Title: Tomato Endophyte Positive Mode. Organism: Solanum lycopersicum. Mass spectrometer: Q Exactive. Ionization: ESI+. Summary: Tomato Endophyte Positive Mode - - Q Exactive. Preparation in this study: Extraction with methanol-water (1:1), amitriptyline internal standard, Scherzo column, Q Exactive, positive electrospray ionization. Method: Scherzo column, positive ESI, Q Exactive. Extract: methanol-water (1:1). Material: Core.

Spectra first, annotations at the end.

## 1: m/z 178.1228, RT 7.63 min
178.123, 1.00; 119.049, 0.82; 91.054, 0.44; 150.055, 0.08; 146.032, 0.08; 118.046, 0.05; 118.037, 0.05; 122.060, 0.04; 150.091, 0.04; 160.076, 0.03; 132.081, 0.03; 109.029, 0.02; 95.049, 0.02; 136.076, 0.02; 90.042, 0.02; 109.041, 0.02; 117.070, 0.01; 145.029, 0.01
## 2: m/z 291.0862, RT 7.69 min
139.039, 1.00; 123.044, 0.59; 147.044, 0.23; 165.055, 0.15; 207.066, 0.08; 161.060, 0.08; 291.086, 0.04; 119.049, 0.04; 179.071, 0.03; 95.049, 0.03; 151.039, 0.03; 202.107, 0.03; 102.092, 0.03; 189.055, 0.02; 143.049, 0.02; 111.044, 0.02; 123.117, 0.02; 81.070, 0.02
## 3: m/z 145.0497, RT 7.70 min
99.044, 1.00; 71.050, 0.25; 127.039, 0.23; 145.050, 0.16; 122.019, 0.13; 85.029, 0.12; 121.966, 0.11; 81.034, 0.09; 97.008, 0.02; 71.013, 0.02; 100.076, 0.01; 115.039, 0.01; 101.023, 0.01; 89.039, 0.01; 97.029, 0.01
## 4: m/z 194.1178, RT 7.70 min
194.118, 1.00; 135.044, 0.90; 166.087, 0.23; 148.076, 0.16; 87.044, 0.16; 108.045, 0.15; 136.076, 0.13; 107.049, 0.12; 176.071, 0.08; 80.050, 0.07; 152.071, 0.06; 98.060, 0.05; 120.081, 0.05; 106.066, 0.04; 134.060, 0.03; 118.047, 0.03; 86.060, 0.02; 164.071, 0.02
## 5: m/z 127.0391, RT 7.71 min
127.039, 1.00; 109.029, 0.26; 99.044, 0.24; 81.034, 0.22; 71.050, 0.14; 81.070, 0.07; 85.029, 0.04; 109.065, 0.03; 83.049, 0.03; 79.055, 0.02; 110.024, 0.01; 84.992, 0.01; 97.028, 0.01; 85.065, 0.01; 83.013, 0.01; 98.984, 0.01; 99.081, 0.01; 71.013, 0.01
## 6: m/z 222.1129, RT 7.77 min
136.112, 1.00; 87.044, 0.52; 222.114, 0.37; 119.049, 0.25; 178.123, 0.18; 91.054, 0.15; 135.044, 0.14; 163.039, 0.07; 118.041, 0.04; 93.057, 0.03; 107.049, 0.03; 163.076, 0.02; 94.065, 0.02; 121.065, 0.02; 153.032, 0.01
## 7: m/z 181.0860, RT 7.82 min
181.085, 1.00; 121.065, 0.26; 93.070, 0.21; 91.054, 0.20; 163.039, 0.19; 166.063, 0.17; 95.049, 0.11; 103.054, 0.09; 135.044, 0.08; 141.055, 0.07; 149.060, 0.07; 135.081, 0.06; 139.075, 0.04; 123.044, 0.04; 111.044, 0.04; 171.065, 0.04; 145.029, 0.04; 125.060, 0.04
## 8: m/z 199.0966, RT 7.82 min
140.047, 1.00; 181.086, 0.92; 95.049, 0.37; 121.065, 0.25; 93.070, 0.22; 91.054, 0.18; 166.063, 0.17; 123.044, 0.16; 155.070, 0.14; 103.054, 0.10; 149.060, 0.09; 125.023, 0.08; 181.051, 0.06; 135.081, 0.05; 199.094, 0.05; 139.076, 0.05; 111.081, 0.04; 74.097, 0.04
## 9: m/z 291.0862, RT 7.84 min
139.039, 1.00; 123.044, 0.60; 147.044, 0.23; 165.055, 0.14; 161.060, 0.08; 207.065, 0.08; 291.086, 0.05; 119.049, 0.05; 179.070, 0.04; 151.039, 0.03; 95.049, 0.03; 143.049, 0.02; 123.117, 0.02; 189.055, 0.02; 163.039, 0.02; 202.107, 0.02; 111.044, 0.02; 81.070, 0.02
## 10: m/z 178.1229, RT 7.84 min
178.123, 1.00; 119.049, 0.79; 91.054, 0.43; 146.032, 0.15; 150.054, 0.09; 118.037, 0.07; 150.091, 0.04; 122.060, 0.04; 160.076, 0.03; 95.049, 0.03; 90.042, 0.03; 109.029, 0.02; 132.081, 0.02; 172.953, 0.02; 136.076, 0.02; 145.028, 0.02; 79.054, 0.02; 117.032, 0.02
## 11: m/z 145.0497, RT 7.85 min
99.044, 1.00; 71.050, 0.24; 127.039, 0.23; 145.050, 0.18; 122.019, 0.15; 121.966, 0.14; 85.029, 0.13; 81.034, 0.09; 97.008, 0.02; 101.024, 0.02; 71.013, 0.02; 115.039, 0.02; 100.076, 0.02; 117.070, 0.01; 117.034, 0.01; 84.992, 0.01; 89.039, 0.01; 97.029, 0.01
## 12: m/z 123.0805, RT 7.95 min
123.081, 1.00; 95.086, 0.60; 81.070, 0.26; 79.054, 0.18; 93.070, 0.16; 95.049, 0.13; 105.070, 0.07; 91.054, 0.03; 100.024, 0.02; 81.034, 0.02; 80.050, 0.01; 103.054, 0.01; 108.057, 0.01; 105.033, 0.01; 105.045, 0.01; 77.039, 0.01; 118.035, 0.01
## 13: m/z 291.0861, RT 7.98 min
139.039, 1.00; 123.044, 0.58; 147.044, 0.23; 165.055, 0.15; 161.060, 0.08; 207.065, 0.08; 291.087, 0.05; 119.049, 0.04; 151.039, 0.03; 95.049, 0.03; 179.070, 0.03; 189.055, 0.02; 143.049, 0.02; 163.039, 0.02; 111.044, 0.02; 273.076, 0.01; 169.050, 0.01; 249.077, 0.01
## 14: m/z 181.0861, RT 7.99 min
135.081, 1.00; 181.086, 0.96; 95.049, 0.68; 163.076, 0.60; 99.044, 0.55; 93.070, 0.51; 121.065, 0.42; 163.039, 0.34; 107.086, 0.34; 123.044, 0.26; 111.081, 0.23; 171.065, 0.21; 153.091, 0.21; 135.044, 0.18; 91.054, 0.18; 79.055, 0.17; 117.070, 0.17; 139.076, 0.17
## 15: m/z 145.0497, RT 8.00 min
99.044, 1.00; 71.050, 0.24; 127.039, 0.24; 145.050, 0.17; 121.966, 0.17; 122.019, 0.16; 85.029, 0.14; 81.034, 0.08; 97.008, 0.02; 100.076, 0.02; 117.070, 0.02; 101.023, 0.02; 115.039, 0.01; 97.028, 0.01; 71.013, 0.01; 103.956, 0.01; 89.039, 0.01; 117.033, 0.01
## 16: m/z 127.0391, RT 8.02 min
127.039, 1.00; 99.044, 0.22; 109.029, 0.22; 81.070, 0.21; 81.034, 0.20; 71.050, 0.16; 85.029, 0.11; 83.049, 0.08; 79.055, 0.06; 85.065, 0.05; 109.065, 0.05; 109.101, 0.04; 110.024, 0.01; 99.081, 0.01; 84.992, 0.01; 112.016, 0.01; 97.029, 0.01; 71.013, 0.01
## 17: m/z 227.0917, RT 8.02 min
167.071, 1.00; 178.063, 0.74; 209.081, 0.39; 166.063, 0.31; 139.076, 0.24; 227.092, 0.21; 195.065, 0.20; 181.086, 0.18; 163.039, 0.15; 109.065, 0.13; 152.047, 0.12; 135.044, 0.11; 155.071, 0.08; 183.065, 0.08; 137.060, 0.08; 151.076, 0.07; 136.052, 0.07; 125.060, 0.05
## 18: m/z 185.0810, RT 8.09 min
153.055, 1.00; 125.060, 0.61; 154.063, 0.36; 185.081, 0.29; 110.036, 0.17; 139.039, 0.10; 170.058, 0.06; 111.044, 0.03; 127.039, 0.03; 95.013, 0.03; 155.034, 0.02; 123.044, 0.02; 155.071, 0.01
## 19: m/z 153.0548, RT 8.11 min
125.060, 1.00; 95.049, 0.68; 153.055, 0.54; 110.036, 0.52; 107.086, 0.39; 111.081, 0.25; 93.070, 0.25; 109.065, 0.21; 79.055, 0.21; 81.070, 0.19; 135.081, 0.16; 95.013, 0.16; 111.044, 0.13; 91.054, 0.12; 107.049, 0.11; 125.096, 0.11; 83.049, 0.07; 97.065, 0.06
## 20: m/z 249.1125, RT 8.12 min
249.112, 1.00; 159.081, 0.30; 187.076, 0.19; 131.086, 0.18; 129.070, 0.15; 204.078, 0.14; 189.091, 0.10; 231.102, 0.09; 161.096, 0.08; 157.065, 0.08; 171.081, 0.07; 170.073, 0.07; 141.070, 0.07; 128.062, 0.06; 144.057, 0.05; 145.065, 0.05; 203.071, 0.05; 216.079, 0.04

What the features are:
1 (178.1228): The ion is C11H16NO+.
2 (291.0862): C15H14O6, seen as [M+H]+. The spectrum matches epicatechin, Oc1cc(O)c2c(c1)OC(c1ccc(O)c(O)c1)C(O)C2 (MSI level 2). The spectrum does not separate it from 3`,4,4`,5,7-Pentahydroxyflavan (Oc1cc(O)c2c(c1)OC(c1ccc(O)c(O)c1)CC2O).
3 (145.0497): The ion is C6H9O4+.
4 (194.1178): Likely formula C11H15NO2 ([M+H]+, ion C11H16NO2+).
Candidates, with the chance of each: 5% isoproterenol, CC(C)NCC(O)c1ccc(O)c(O)c1 as [M+H-H2O]+ | 5% 2-phenyl-2-(propylamino)acetic acid, CCCNC(C(=O)O)c1ccccc1 as [M+H]+ | 3% 2-phenyl-2-(propan-2-ylamino)acetic acid, CC(C)NC(C(=O)O)c1ccccc1 as [M+H]+ | 87% other
5 (127.0391): Level 3: related to the [M+H-H2O]+ ion of 3,4-dihydroxyphenylglycol, OCC(O)c1ccc(O)c(O)c1, with -C2H2 (-26.0157 Da). That gives C6H7O3+. Treat the relationship as a lead only. May be an in-source fragment of 3.
6 (222.1129): Ion formula probably C12H16NO3+.
7 (181.0860): The ion is C10H13O3+.
8 (199.0966): Likely formula C10H14O4 ([M+H]+, ion C10H15O4+).
9 (291.0862): Putatively epicatechin (C15H14O6, [M+H]+): Oc1cc(O)c2c(c1)OC(c1ccc(O)c(O)c1)C(O)C2 The isomer 3`,4,4`,5,7-Pentahydroxyflavan (Oc1cc(O)c2c(c1)OC(c1ccc(O)c(O)c1)CC2O) fits about as well. Belongs to Flavonoids.
10 (178.1229): The ion is C11H16NO+.
11 (145.0497): The ion is C6H9O4+.
12 (123.0805): The ion is C8H11O+.
13 (291.0861): epicatechin, C15H14O6, [M+H]+, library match (level 2). SMILES Oc1cc(O)c2c(c1)OC(c1ccc(O)c(O)c1)C(O)C2 Alternative with the same formula: 3`,4,4`,5,7-Pentahydroxyflavan (Oc1cc(O)c2c(c1)OC(c1ccc(O)c(O)c1)CC2O). Belongs to Phenylpropanoids and polyketides > Flavonoids.
14 (181.0861): The ion is C10H13O3+.
15 (145.0497): The ion is C6H9O4+.
16 (127.0391): The ion is C6H7O3+.
17 (227.0917): The ion is C11H15O5+.
18 (185.0810): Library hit: 3,4,5-Trimethoxyphenol; C9H12O4; [M+H]+; COc1cc(O)cc(OC)c1OC.
19 (153.0548): The ion is C8H9O3+. May be an in-source fragment.
20 (249.1125): The ion is C14H17O4+.
